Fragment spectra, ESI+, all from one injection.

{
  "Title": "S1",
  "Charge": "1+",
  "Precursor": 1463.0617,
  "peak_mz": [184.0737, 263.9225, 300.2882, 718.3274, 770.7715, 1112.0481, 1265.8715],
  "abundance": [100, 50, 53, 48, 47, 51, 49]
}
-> Not annotated. It comes off at 14.8 min. Energy setting: 30.

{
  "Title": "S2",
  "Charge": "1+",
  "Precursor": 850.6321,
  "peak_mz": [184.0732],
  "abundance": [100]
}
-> Tentative composition C49H89NO8P+. It comes off at 14.5 min. Energy setting: 30.
Assigned peaks: 184.0732 C5H15NO4P+

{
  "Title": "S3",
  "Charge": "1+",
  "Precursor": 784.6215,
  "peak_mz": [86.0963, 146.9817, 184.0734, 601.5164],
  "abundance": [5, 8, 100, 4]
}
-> Ion C45H87NO7P+, likely [M+H]+ of C45H86NO7P; structure open. Class: Glycerophospholipids. It comes off at 14.7 min. Energy setting: 30.
Assigned peaks: 601.5164 C39H69O4+ (loss of C6H18NO3P) | 184.0734 C5H15NO4P+ | 86.0963 C5H12N+

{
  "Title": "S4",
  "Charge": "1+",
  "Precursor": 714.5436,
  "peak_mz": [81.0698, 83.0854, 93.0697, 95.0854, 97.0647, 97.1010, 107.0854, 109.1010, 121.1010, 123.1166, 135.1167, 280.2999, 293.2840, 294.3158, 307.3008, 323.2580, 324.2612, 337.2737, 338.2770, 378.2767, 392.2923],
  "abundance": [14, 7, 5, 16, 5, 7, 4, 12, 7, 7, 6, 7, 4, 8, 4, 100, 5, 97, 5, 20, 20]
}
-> Ion C40H77NO7P+, likely [M+H]+ of C40H76NO7P; structure open. Class: Glycerophospholipids. It comes off at 14.6 min. Energy setting: 30.
Assigned peaks: 392.2923 C20H43NO4P+ | 378.2767 C19H41NO4P+ | 337.2737 C21H37O3+ | 323.2580 C20H35O3+ | 294.3158 C20H40N+ | 293.2840 C20H37O+ | 280.2999 C19H38N+ | 135.1167 C10H15+ | 123.1166 C9H15+ | 121.1010 C9H13+ | 109.1010 C8H13+ | 107.0854 C8H11+ | 97.1010 C7H13+ | 97.0647 C6H9O+ | 95.0854 C7H11+ | 93.0697 C7H9+ | 83.0854 C6H11+ | 81.0698 C6H9+

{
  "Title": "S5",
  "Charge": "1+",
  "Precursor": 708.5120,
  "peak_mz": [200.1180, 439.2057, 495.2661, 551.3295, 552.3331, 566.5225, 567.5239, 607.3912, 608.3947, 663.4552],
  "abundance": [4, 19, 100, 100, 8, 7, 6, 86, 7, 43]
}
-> Not annotated. It comes off at 14.7 min. Energy setting: 30.

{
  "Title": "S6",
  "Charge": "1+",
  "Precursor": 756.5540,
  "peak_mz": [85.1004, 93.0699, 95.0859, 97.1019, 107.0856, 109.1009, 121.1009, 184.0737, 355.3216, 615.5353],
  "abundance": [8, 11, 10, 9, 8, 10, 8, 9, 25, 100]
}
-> Composition C42H79NO8P+; not identified further. Class: Glycerophospholipids. It comes off at 14.5 min. Energy setting: 30.
Assigned peaks: 615.5353 C40H71O4+ (loss of C2H8NO4P) | 184.0737 C5H15NO4P+ | 121.1009 C9H13+ | 109.1009 C8H13+ | 107.0856 C8H11+ | 97.1019 C7H13+ | 95.0859 C7H11+ | 93.0699 C7H9+ | 85.1004 C6H13+

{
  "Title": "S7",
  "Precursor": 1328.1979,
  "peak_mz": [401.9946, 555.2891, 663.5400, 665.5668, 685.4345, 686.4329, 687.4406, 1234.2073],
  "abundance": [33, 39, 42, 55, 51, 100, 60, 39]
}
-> Unassigned. It comes off at 14.4 min. Energy setting: 30.

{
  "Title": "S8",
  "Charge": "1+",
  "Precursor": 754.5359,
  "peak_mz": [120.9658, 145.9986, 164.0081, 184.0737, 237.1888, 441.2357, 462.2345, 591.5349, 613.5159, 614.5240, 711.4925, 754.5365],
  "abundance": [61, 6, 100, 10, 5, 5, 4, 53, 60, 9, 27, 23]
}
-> Composition C40H78NNaO8P+; not identified further. Class: Glycerophospholipids. It comes off at 14.6 min. Energy setting: 30.
Assigned peaks: 754.5365 precursor | 711.4925 C38H73NaO8P+ (loss of C2H5N) | 614.5240 C34H74NNaO4P+ (loss of C6H4O4) | 613.5159 C38H70NaO4+ (loss of C2H8NO4P) | 591.5349 C38H71O4+ (loss of C2H7NNaO4P) | 441.2357 C21H39NaO6P+ | 164.0081 C2H8NNaO4P+

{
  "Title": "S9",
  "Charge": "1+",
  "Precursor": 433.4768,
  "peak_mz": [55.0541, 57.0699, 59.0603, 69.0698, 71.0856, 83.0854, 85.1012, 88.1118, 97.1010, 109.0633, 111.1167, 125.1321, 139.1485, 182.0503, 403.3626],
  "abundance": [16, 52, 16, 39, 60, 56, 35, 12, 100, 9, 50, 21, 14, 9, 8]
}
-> Precursor ion composition C31H61+; no structure assigned. It comes off at 14.4 min. Energy setting: 30.
Assigned peaks: 139.1485 C10H19+ | 125.1321 C9H17+ | 111.1167 C8H15+ | 97.1010 C7H13+ | 85.1012 C6H13+ | 83.0854 C6H11+ | 71.0856 C5H11+ | 69.0698 C5H9+ | 57.0699 C4H9+ | 55.0541 C4H7+

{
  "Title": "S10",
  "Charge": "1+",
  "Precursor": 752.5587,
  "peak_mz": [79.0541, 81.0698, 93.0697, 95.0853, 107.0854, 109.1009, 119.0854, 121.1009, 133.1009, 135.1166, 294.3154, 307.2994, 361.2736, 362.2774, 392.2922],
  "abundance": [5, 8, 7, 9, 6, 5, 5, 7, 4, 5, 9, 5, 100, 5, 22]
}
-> Composition C43H79NO7P+; not identified further. Class: Glycerophospholipids. It comes off at 14.8 min. Energy setting: 30.
Assigned peaks: 392.2922 C20H43NO4P+ | 361.2736 C23H37O3+ | 307.2994 C21H39O+ | 294.3154 C20H40N+ | 135.1166 C10H15+ | 133.1009 C10H13+ | 121.1009 C9H13+ | 119.0854 C9H11+ | 109.1009 C8H13+ | 107.0854 C8H11+ | 95.0853 C7H11+ | 93.0697 C7H9+ | 81.0698 C6H9+ | 79.0541 C6H7+

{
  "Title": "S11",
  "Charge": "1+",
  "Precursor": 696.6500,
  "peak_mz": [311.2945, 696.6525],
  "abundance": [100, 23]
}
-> Tentative composition C43H86NO5+. It comes off at 14.7 min. Energy setting: 30.
Assigned peaks: 696.6525 precursor | 311.2945 C20H39O2+

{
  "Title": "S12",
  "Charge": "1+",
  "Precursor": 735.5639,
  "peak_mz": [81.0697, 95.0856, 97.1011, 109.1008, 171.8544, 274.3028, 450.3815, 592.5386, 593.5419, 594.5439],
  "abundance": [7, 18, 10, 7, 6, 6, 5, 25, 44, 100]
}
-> Composition C39H80N2O8P+; not identified further. This ion alone may not settle the call. It comes off at 14.6 min. Energy setting: 30.
Assigned peaks: 594.5439 C37H72NO4+ (loss of C2H8NO4P) | 109.1008 C8H13+ | 97.1011 C7H13+ | 95.0856 C7H11+ | 81.0697 C6H9+

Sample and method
Organism or sample type: Caenorhabditis elegans
Instrument: Thermo Orbitrap ID-X Tribrid
Time: day 1 adult
Medium: NGM plates with OP50, 51 mM NaCl
Genotype: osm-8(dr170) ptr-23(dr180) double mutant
Material: whole worms (day 1 adults)
Method: positive mode lipidomics, C18
Sample metadata: sample source: C.Elegans tissue
Dataset: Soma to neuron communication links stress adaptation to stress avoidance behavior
